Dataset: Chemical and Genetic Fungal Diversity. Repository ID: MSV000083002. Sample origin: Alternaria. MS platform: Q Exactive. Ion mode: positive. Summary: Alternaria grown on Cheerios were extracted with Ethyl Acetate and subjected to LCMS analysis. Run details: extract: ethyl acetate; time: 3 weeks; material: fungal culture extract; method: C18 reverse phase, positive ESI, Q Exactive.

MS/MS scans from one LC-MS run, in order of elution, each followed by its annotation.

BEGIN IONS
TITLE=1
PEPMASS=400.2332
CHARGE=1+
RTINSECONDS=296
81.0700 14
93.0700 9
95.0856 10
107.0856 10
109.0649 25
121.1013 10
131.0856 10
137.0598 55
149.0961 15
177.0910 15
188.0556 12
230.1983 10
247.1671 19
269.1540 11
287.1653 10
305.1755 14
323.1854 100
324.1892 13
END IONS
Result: C20H34NO7+; most likely C20H30O7 as [M+NH4]+. No structure assigned. Estimated probability 0.96.
Annotated peaks: 323.1854 C18H27O5+; 305.1755 C18H25O4+; 287.1653 C18H23O3+; 269.1540 C18H21O2+; 188.0556 C7H10NO5+; 177.0910 C11H13O2+; 149.0961 C10H13O+; 137.0598 C8H9O2+; 131.0856 C10H11+; 109.0649 C7H9O+; 107.0856 C8H11+; 95.0856 C7H11+; 93.0700 C7H9+; 81.0700 C6H9+

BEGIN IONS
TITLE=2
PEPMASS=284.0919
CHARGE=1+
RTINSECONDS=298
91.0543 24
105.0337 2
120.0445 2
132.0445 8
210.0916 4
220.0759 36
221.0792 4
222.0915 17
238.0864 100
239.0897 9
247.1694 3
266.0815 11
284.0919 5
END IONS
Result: C16H14NO4+; most likely C16H13NO4 as [M+H]+. No structure assigned. Estimated probability 0.96.
Annotated peaks: 284.0919 C16H14NO4+ precursor; 266.0815 C16H12NO3+; 238.0864 C15H12NO2+; 222.0915 C15H12NO+; 220.0759 C15H10NO+; 210.0916 C14H12NO+; 132.0445 C8H6NO+; 91.0543 C7H7+

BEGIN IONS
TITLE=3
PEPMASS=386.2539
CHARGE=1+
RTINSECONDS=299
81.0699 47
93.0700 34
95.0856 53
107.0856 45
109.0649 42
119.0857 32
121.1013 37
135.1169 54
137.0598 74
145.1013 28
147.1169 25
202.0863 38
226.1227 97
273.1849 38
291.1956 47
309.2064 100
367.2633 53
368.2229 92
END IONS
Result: Ion formula C20H36NO6+; adduct and structure open. Estimated probability 0.98.
Annotated peaks: 309.2064 C18H29O4+; 291.1956 C18H27O3+; 273.1849 C18H25O2+; 202.0863 C12H12NO2+; 147.1169 C11H15+; 145.1013 C11H13+; 137.0598 C8H9O2+; 135.1169 C10H15+; 119.0857 C9H11+; 109.0649 C7H9O+; 107.0856 C8H11+; 95.0856 C7H11+; 93.0700 C7H9+; 81.0699 C6H9+

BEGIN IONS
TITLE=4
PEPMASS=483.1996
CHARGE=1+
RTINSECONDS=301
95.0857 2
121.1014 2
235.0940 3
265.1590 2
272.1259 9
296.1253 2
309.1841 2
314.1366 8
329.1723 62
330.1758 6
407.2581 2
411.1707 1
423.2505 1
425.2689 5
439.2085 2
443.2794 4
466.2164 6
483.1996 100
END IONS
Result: C25H32NaO8+; most likely C25H32O8 as [M+Na]+. No structure assigned. Estimated probability 0.96.
Annotated peaks: 483.1996 C25H32NaO8+ precursor; 329.1723 C18H26NaO4+; 314.1366 C15H22O7+•; 272.1259 C13H20O6+•; 235.0940 C11H16NaO4+

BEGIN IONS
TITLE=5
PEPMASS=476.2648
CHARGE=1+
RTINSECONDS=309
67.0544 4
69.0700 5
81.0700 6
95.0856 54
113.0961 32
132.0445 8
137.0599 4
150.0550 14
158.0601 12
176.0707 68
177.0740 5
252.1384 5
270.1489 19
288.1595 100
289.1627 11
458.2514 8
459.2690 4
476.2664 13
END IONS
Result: C26H38NO7+; most likely C26H37NO7 as [M+H]+. No structure assigned. Estimated probability 0.81.
Annotated peaks: 476.2664 C26H38NO7+ precursor; 288.1595 C17H22NO3+; 270.1489 C17H20NO2+; 252.1384 C17H18NO+; 176.0707 C10H10NO2+; 158.0601 C10H8NO+; 150.0550 C8H8NO2+; 137.0599 C8H9O2+; 132.0445 C8H6NO+; 113.0961 C7H13O+; 95.0856 C7H11+; 81.0700 C6H9+; 69.0700 C5H9+; 67.0544 C5H7+

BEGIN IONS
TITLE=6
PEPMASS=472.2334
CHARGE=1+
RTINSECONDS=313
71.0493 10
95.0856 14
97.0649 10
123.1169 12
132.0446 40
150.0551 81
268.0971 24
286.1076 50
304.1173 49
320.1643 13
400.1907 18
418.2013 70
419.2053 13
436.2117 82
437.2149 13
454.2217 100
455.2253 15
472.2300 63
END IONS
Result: No confident match or formula.

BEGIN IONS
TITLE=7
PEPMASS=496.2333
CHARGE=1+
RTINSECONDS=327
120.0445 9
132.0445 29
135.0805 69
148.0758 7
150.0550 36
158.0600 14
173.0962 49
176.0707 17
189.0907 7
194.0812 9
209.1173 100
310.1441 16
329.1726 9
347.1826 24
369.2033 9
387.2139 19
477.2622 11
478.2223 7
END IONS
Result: C28H34NO7+; most likely C28H33NO7 as [M+H]+. No structure assigned. Estimated probability 0.96.
Structure candidates for C28H33NO7 [M+H]+, most likely first: CC(C)(c1ccc(OCC(O)CO)cc1)c1ccc(OCC(O)CNc2ccccc2C(=O)O)cc1 (in silico), p=0.22; none of these, p=0.78
Annotated peaks: 478.2223 C28H32NO6+; 310.1441 C19H20NO3+; 209.1173 C12H17O3+; 194.0812 C10H12NO3+; 189.0907 C12H13O2+; 176.0707 C10H10NO2+; 173.0962 C12H13O+; 158.0600 C10H8NO+; 150.0550 C8H8NO2+; 148.0758 C9H10NO+; 135.0805 C9H11O+; 132.0445 C8H6NO+; 120.0445 C7H6NO+

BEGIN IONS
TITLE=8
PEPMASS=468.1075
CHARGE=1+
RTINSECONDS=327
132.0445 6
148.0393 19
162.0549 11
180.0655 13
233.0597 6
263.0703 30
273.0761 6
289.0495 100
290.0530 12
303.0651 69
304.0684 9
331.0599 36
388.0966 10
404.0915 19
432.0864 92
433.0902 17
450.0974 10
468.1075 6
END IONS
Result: Ion formula C27H18NO7+; adduct and structure open. Estimated probability 0.93.
Annotated peaks: 468.1075 C27H18NO7+ precursor; 450.0974 C27H16NO6+; 432.0864 C27H14NO5+; 404.0915 C26H14NO4+; 388.0966 C26H14NO3+; 331.0599 C20H11O5+; 303.0651 C19H11O4+; 263.0703 C17H11O3+; 233.0597 C16H9O2+; 162.0549 C9H8NO2+; 148.0393 C8H6NO2+; 132.0445 C8H6NO+

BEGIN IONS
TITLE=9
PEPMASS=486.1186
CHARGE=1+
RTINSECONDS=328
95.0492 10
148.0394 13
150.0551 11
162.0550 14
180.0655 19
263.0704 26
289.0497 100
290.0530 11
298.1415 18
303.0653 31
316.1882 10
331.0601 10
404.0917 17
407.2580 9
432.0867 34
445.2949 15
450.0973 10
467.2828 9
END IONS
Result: Tentative composition C27H20NO8+. Estimated probability 0.78.
Annotated peaks: 450.0973 C27H16NO6+; 432.0867 C27H14NO5+; 404.0917 C26H14NO4+; 331.0601 C20H11O5+; 303.0653 C19H11O4+; 263.0704 C17H11O3+; 180.0655 C9H10NO3+; 162.0550 C9H8NO2+; 150.0551 C8H8NO2+; 148.0394 C8H6NO2+; 95.0492 C6H7O+

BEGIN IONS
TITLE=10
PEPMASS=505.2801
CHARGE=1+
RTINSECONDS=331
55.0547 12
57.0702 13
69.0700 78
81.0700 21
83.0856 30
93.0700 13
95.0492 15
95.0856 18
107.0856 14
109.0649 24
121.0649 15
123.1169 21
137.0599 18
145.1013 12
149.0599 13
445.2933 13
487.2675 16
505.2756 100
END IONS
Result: Unassigned.

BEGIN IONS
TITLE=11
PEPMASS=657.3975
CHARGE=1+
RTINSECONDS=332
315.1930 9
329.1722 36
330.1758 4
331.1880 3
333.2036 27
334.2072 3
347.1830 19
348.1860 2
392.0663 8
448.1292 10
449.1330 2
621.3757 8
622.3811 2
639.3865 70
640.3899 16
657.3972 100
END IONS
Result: C36H58NaO9+; most likely C36H58O9 as [M+Na]+. No structure assigned. Estimated probability 0.99.
Annotated peaks: 657.3972 C36H58NaO9+ precursor; 639.3865 C36H56NaO8+; 347.1830 C18H28NaO5+; 333.2036 C18H30NaO4+; 329.1722 C18H26NaO4+; 315.1930 C18H28NaO3+

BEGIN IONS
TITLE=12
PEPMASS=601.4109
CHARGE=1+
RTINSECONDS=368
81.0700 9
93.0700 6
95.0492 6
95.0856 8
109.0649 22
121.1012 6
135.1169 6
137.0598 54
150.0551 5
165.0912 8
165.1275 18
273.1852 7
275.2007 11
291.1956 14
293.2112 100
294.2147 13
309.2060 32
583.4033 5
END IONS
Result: Tentative composition C36H57O7+. Estimated probability 0.56.
Annotated peaks: 309.2060 C18H29O4+; 293.2112 C18H29O3+; 291.1956 C18H27O3+; 275.2007 C18H27O2+; 273.1852 C18H25O2+; 165.1275 C11H17O+; 165.0912 C10H13O2+; 137.0598 C8H9O2+; 135.1169 C10H15+; 109.0649 C7H9O+; 95.0856 C7H11+; 95.0492 C6H7O+; 93.0700 C7H9+; 81.0700 C6H9+

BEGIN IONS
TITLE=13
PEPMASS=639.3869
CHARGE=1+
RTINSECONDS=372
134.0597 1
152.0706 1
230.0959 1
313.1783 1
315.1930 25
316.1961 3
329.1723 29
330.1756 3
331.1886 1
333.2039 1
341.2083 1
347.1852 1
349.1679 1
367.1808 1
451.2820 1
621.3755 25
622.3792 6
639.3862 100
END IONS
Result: C36H56NaO8+; most likely C36H56O8 as [M+Na]+. No structure assigned. Estimated probability 0.96.
Annotated peaks: 639.3862 C36H56NaO8+ precursor; 621.3755 C36H54NaO7+; 347.1852 C20H27O5+; 341.2083 C20H30NaO3+; 329.1723 C18H26NaO4+; 315.1930 C18H28NaO3+

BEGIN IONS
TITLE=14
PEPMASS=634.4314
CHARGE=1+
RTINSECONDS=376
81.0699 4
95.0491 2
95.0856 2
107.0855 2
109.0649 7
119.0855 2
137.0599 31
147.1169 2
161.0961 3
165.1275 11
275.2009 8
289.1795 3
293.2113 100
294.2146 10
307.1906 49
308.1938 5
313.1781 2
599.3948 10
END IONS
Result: C36H60NO8+; most likely C36H56O8 as [M+NH4]+. No structure assigned. Estimated probability 0.90.
Annotated peaks: 599.3948 C36H55O7+; 307.1906 C18H27O4+; 293.2113 C18H29O3+; 275.2009 C18H27O2+; 165.1275 C11H17O+; 137.0599 C8H9O2+; 109.0649 C7H9O+

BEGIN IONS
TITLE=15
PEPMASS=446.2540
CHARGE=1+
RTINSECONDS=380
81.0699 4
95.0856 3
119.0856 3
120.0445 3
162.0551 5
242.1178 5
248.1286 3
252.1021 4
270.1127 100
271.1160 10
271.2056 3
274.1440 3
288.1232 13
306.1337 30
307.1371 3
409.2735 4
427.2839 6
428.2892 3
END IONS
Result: Ion formula C25H36NO6+; adduct and structure open. Estimated probability 0.93.
Annotated peaks: 306.1337 C16H20NO5+; 288.1232 C16H18NO4+; 270.1127 C16H16NO3+; 242.1178 C15H16NO2+; 162.0551 C9H8NO2+

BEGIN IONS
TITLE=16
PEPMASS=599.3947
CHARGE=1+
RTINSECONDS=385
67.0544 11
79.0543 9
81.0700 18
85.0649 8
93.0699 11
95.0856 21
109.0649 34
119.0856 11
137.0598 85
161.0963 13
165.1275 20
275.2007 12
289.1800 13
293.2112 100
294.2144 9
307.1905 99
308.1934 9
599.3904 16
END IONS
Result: Ion formula C36H55O7+; adduct and structure open. Estimated probability 0.96.
Annotated peaks: 599.3904 C36H55O7+ precursor; 307.1905 C18H27O4+; 293.2112 C18H29O3+; 289.1800 C18H25O3+; 275.2007 C18H27O2+; 165.1275 C11H17O+; 161.0963 C11H13O+; 137.0598 C8H9O2+; 119.0856 C9H11+; 109.0649 C7H9O+; 95.0856 C7H11+; 93.0699 C7H9+; 85.0649 C5H9O+; 81.0700 C6H9+; 79.0543 C6H7+; 67.0544 C5H7+

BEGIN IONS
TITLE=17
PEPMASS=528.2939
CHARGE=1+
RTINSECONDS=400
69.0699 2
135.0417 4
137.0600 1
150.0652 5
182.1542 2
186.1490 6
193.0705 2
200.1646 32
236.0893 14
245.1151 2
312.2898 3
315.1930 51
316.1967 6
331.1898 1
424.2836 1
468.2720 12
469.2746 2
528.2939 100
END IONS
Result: C28H43NNaO7+; most likely C28H43NO7 as [M+Na]+. No structure assigned. Estimated probability 0.98.
Structure candidates for C28H43NO7 [M+Na]+, most likely first: CC(=O)OC(C)C=CC(=O)NC1CC(C)C(CC=C(C)C=CC2OC(C)(C)CC3(CO3)C2O)OC1C, p=0.13; none of these, p=0.87
Annotated peaks: 528.2939 C28H43NNaO7+ precursor; 468.2720 C26H39NNaO5+; 315.1930 C18H28NaO3+; 312.2898 C19H38NO2+; 236.0893 C10H15NNaO4+; 200.1646 C11H22NO2+; 186.1490 C10H20NO2+; 135.0417 C6H8NaO2+

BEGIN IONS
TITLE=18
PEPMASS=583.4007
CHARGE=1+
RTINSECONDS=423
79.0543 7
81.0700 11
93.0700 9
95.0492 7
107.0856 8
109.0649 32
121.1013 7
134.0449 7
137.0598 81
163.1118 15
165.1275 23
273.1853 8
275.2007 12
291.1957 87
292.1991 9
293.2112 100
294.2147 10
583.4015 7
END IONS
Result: Ion formula C36H55O6+; adduct and structure open. Estimated probability 0.93.
Annotated peaks: 583.4015 C36H55O6+ precursor; 293.2112 C18H29O3+; 291.1957 C18H27O3+; 275.2007 C18H27O2+; 273.1853 C18H25O2+; 165.1275 C11H17O+; 163.1118 C11H15O+; 137.0598 C8H9O2+; 109.0649 C7H9O+; 107.0856 C8H11+; 95.0492 C6H7O+; 93.0700 C7H9+; 81.0700 C6H9+; 79.0543 C6H7+

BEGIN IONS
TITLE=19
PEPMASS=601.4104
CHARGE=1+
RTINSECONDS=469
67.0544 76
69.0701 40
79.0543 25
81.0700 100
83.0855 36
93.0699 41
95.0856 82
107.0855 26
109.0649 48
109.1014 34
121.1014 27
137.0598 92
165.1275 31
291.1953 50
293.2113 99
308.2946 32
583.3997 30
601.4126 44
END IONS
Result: Tentative composition C36H57O7+. Estimated probability 0.56.
Annotated peaks: 601.4126 C36H57O7+ precursor; 583.3997 C36H55O6+; 293.2113 C18H29O3+; 291.1953 C18H27O3+; 165.1275 C11H17O+; 137.0598 C8H9O2+; 109.1014 C8H13+; 109.0649 C7H9O+; 107.0855 C8H11+; 95.0856 C7H11+; 93.0699 C7H9+; 83.0855 C6H11+; 81.0700 C6H9+; 79.0543 C6H7+; 69.0701 C5H9+; 67.0544 C5H7+

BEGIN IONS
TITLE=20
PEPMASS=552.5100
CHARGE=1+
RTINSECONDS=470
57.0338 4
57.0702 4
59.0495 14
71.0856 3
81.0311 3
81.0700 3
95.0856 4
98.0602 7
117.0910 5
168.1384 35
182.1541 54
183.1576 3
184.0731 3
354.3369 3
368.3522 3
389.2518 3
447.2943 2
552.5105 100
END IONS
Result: Formula only (level 4): C33H65N3O3, [M+H]+.
Annotated peaks: 552.5105 C33H66N3O3+ precursor; 368.3522 C23H46NO2+; 354.3369 C22H44NO2+; 182.1541 C11H20NO+; 168.1384 C10H18NO+; 117.0910 C6H13O2+; 98.0602 C5H8NO+; 95.0856 C7H11+; 81.0700 C6H9+; 71.0856 C5H11+; 59.0495 C3H7O+; 57.0702 C4H9+; 57.0338 C3H5O+
